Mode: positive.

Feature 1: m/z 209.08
105.0701 15 C8H9+ (C3H4O4 lost)
106.0416 10
107.0858 23 C8H11+ (C3H2O4 lost)
109.0650 19 C7H9O+ (C4H4O3 lost)
109.1015 32 C8H13+ (C3O4 lost)
119.0858 13 C9H11+ (C2H2O4 lost)
121.0649 29 C8H9O+ (C3H4O3 lost)
121.1013 24
123.0805 92 C8H11O+ (C3H2O3 lost)
125.0597 10 C7H9O2+ (C4H4O2 lost)
131.0855 15 C10H11+ (CH2O4 lost)
133.1012 39
135.0804 15 C9H11O+ (C2H2O3 lost)
145.1012 15
149.0596 41 C9H9O2+ (C2H4O2 lost)
149.0960 16
149.1325 25
151.1116 100
153.0908 19 C9H13O2+ (C2O2 lost)
163.1116 19
167.1430 17
173.1323 24
177.0545 40 C10H9O3+ (CH4O lost)
181.0856 10 C10H13O3+ (CO lost)
191.0701 16 C11H11O3+ (H2O lost)
191.1064 18
191.1427 26
209.0806 20 C11H13O4+ (precursor)
Call: Putatively Genipin (C11H14O5, [M+H-H2O]+): COC(=O)C1=COC(O)C2C(CO)=CCC12. Compound class: Lipids and lipid-like molecules > Prenol lipids. Eluted at 2.5 min.

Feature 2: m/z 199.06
123.0442 16 C7H7O2+ (C2H4O3 lost)
140.0467 100 C7H8O3+•
155.0701 23 C8H11O3+ (CO2 lost)
181.0494 6 C9H9O4+ (H2O lost)
181.1221 4
Call: Level 3: C9H10O5 | [M+H]+ | Syringic acid or isomer | COc1cc(C(=O)O)cc(OC)c1O. Eluted at 2.4 min.

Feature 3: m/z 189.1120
107.0858 17 C8H11+ (CH6O4 lost)
125.0962 100 C8H13O+ (CH2O2 + H2O lost)
135.0805 8 C9H11O+ (3 H2O lost)
143.1066 4 C8H15O2+ (CH2O2 lost)
153.0910 8 C9H13O2+ (2 H2O lost)
171.1017 16 C9H15O3+ (H2O lost)
189.1118 26 C9H17O4+ (precursor)
Call: [M+H]+ of C9H16O4. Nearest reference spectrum Azelaic acid, O=C(O)CCCCCCCC(=O)O; the fit is partial, so an isomer is as likely. Lipid shorthand: FA 9:1;O2. Belongs to Lipids and lipid-like molecules / Fatty Acyls. Eluted at 2.7 min.

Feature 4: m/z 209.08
105.0702 22 C8H9+ (C3H4O4 lost)
107.0858 37 C8H11+ (C3H2O4 lost)
109.0649 42 C7H9O+ (C4H4O3 lost)
109.1013 28 C8H13+ (C3O4 lost)
119.0855 20 C9H11+ (C2H2O4 lost)
121.0649 32 C8H9O+ (C3H4O3 lost)
121.1012 30
123.0805 100 C8H11O+ (C3H2O3 lost)
125.0960 26
131.0854 31 C10H11+ (CH2O4 lost)
133.1011 62
135.0802 26 C9H11O+ (C2H2O3 lost)
139.1116 24
145.1010 27
149.0596 42 C9H9O2+ (C2H4O2 lost)
149.0959 32
149.1322 24
151.0753 34 C9H11O2+ (C2H2O2 lost)
151.1116 70
153.0908 27 C9H13O2+ (C2O2 lost)
163.1115 29
163.1479 18
173.1322 36
177.0544 55 C10H9O3+ (CH4O lost)
191.0701 31 C11H11O3+ (H2O lost)
191.1065 29
191.1427 34
209.0813 32 C11H13O4+ (precursor)
Call: Genipin, C11H14O5, [M+H-H2O]+, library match (level 2). SMILES O(C)C(=O)C1=COC(O)C2C(CO)=CCC12. Eluted at 2.1 min.

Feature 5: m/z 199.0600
100.0761 3
111.1171 6
123.0442 17 C7H7O2+ (C2H4O3 lost)
135.0804 3
140.0467 100 C7H8O3+•
155.0701 27 C8H11O3+ (CO2 lost)
163.0750 4
181.0494 7 C9H9O4+ (H2O lost)
181.0886 4
193.9468 4
Call: [M+H]+ of C9H10O5. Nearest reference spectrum Syringic acid, COc1cc(C(=O)O)cc(OC)c1O; the fit is partial, so an isomer is as likely. (Benzenoids / Benzene and substituted derivatives). Eluted at 1.5 min.

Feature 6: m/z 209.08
105.0701 20 C8H9+ (C3H4O4 lost)
107.0858 31 C8H11+ (C3H2O4 lost)
109.0650 53 C7H9O+ (C4H4O3 lost)
109.1013 19 C8H13+ (C3O4 lost)
119.0857 19 C9H11+ (C2H2O4 lost)
121.0649 32 C8H9O+ (C3H4O3 lost)
121.1012 28
123.0805 100 C8H11O+ (C3H2O3 lost)
125.0961 21
131.0853 25 C10H11+ (CH2O4 lost)
133.1011 46
135.0803 22 C9H11O+ (C2H2O3 lost)
139.1115 21
145.1010 21
149.0595 39 C9H9O2+ (C2H4O2 lost)
149.0959 54
149.1322 23
151.0754 45 C9H11O2+ (C2H2O2 lost)
151.1116 60
153.0909 22 C9H13O2+ (C2O2 lost)
163.1116 26
163.1479 14
173.1326 24
177.0545 48 C10H9O3+ (CH4O lost)
191.0699 31 C11H11O3+ (H2O lost)
191.1062 30
191.1428 21
209.0804 40 C11H13O4+ (precursor)
Call: Neutral formula C11H14O5 ([M+H-H2O]+); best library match Genipin, SMILES COC(=O)C1=COC(O)C2C(CO)=CCC12. Class: Lipids and lipid-like molecules > Prenol lipids. Eluted at 1.9 min.

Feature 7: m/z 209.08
105.0338 15 C7H5O+ (C4H8O3 lost)
105.0701 12 C8H9+ (C3H4O4 lost)
106.0416 40 C7H6O+•
107.0857 19 C8H11+ (C3H2O4 lost)
109.0650 24 C7H9O+ (C4H4O3 lost)
109.1014 16 C8H13+ (C3O4 lost)
111.0442 15 C6H7O2+ (C5H6O2 lost)
119.0857 12 C9H11+ (C2H2O4 lost)
121.0649 59 C8H9O+ (C3H4O3 lost)
121.1012 20
123.0805 28 C8H11O+ (C3H2O3 lost)
125.0597 21 C7H9O2+ (C4H4O2 lost)
131.0854 13 C10H11+ (CH2O4 lost)
133.1011 30
135.1167 17
137.0960 12 C9H13O+ (C2O3 lost)
145.1010 27
149.0596 100 C9H9O2+ (C2H4O2 lost)
149.0958 18
151.0753 21 C9H11O2+ (C2H2O2 lost)
151.1116 18
153.0908 32 C9H13O2+ (C2O2 lost)
163.1116 34
173.1323 13
177.0544 45 C10H9O3+ (CH4O lost)
181.0856 17 C10H13O3+ (CO lost)
191.1063 37
209.0805 18 C11H13O4+ (precursor)
Call: [M+H-H2O]+, C11H14O5, COC(=O)C1=COC(O)C2C(CO)=CCC12, Genipin [level 2]. Eluted at 2.8 min.

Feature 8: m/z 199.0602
123.0441 15 C7H7O2+ (C2H4O3 lost)
125.0234 3 C6H5O3+ (C3H6O2 lost)
140.0467 100 C7H8O3+•
155.0701 23 C8H11O3+ (CO2 lost)
181.0493 6 C9H9O4+ (H2O lost)
Call: Putatively Syringic acid (C9H10O5, [M+H]+): COc1cc(C(=O)O)cc(OC)c1O. Compound class: Benzenoids > Benzene and substituted derivatives. Eluted at 2.5 min.

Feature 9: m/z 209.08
105.0701 24 C8H9+ (C3H4O4 lost)
107.0858 40 C8H11+ (C3H2O4 lost)
109.0651 60 C7H9O+ (C4H4O3 lost)
109.1014 24 C8H13+ (C3O4 lost)
119.0857 23 C9H11+ (C2H2O4 lost)
121.0651 40 C8H9O+ (C3H4O3 lost)
121.1013 34
123.0806 100 C8H11O+ (C3H2O3 lost)
125.0962 27
131.0856 35 C10H11+ (CH2O4 lost)
133.1012 61
135.0805 21 C9H11O+ (C2H2O3 lost)
139.1116 35
145.1010 25
149.0596 50 C9H9O2+ (C2H4O2 lost)
149.0960 57
149.1325 19
151.0752 60 C9H11O2+ (C2H2O2 lost)
151.1117 63
153.0908 23 C9H13O2+ (C2O2 lost)
163.1116 33
163.1481 22
173.1324 29
177.0544 62 C10H9O3+ (CH4O lost)
191.0703 35 C11H11O3+ (H2O lost)
191.1065 33
191.1429 30
209.0808 54 C11H13O4+ (precursor)
Call: Genipin, C11H14O5, [M+H-H2O]+, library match (level 2). SMILES COC(=O)C1=COC(O)C2C(CO)=CCC12. Eluted at 2.0 min.

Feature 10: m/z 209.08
103.0545 20 C8H7+ (C3H6O4 lost)
105.0702 19 C8H9+ (C3H4O4 lost)
107.0858 25 C8H11+ (C3H2O4 lost)
109.0650 24 C7H9O+ (C4H4O3 lost)
109.1014 20 C8H13+ (C3O4 lost)
119.0857 16 C9H11+ (C2H2O4 lost)
121.0649 44 C8H9O+ (C3H4O3 lost)
121.1012 20
123.0805 83 C8H11O+ (C3H2O3 lost)
125.0597 16 C7H9O2+ (C4H4O2 lost)
131.0492 15 C9H7O+ (C2H6O3 lost)
133.1011 47
135.0806 18 C9H11O+ (C2H2O3 lost)
145.0283 33
145.1011 18
149.0596 70 C9H9O2+ (C2H4O2 lost)
149.0962 17
149.1325 19
151.1116 77
153.0908 19 C9H13O2+ (C2O2 lost)
163.1117 23
173.1325 25
177.0544 100 C10H9O3+ (CH4O lost)
181.0857 15 C10H13O3+ (CO lost)
191.0702 55 C11H11O3+ (H2O lost)
191.1064 26
191.1430 21
209.0808 57 C11H13O4+ (precursor)
Call: Neutral formula C11H14O5 ([M+H-H2O]+); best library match Genipin, SMILES COC(=O)C1=COC(O)C2C(CO)=CCC12. Eluted at 2.6 min.

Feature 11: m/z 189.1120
107.0859 20 C8H11+ (CH6O4 lost)
125.0962 100 C8H13O+ (CH2O2 + H2O lost)
135.0802 7 C9H11O+ (3 H2O lost)
143.1066 4 C8H15O2+ (CH2O2 lost)
153.0903 5 C9H13O2+ (2 H2O lost)
171.1014 17 C9H15O3+ (H2O lost)
189.1118 30 C9H17O4+ (precursor)
Call: Level 3: C9H16O4 | [M+H]+ | Azelaic acid or isomer | O=C(O)CCCCCCCC(=O)O. Compound class: Fatty Acyls. Eluted at 2.5 min.

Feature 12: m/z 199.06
123.0442 17 C7H7O2+ (C2H4O3 lost)
125.0234 4 C6H5O3+ (C3H6O2 lost)
140.0467 100 C7H8O3+•
155.0701 22 C8H11O3+ (CO2 lost)
181.0494 6 C9H9O4+ (H2O lost)
Call: [M+H]+ of Syringic acid (C9H10O5); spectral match. COc1cc(C(=O)O)cc(OC)c1O. Compound class: Benzenoids / Benzene and substituted derivatives. Eluted at 2.6 min.

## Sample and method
The study covers: Homo sapiens, Felis catus
Mass spectrometer: qExactive
Study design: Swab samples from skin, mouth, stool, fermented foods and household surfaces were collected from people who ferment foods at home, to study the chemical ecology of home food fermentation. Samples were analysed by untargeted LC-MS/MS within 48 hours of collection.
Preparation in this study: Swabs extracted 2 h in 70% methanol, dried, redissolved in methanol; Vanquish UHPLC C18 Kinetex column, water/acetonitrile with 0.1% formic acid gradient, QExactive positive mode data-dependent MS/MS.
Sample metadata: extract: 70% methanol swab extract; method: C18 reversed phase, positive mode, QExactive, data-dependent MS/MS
Study: Fermentation Festival Samples GNPS
Repository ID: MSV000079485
